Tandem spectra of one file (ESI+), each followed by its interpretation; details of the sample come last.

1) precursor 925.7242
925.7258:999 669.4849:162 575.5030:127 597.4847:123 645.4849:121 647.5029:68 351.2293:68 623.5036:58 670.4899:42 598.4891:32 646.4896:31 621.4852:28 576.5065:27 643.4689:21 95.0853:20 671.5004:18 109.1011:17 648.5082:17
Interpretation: C59H98NaO6+; most likely C59H98O6 as [M+Na]+. No structure assigned. Retention 27.0 min.
Fragment ions: 95.0853 C7H11+; 109.1011 C8H13+; 351.2293 C22H32NaO2+; 623.5036 C41H67O4+; 669.4849 C43H66NaO4+; 925.7258 C59H98NaO6+ precursor

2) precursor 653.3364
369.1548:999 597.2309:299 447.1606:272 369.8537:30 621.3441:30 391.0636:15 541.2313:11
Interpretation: Level 4: C36H41FN8O3 | [M+H]+. Retention 9.9 min.
Fragment ions: 369.1548 C17H19N7O3+•; 447.1606 C28H20FN4O+

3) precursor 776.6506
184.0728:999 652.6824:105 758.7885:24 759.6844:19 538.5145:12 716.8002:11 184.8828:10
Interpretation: [M+H]+ of PC O-36:0, C44H90NO7P (rule-based lipid annotation). Only the total of carbons and double bonds is known. Retention 23.9 min.
Fragment ions: 184.0728 C5H15NO4P+

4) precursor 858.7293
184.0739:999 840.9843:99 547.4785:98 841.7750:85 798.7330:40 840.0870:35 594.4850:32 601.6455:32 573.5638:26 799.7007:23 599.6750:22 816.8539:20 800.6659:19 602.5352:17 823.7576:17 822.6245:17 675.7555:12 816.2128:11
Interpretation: Level 3: PC O-42:1 | C50H100NO7P | [M+H]+. Retention 25.6 min.
Fragment ions: 184.0739 C5H15NO4P+

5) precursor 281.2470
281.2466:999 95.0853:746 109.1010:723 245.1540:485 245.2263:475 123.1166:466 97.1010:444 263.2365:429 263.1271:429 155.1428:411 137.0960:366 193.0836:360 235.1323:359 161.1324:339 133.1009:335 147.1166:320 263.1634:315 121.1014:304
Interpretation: Composition C18H33O2+; not identified further. Retention 9.4 min.
Fragment ions: 95.0853 C7H11+; 97.1010 C7H13+; 109.1010 C8H13+; 121.1014 C9H13+; 123.1166 C9H15+; 133.1009 C10H13+; 137.0960 C9H13O+; 147.1166 C11H15+; 155.1428 C10H19O+; 245.2263 C18H29+ loss of 2 H2O; 263.2365 C18H31O+ loss of H2O; 281.2466 C18H33O2+ precursor

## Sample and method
Organism: Homo sapiens
Acquired on: LTQ Velos ETD
Study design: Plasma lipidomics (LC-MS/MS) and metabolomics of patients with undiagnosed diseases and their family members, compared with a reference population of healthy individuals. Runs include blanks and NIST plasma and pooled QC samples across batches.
Material: blood plasma
Method: LC-MS/MS lipidomics, positive mode
Data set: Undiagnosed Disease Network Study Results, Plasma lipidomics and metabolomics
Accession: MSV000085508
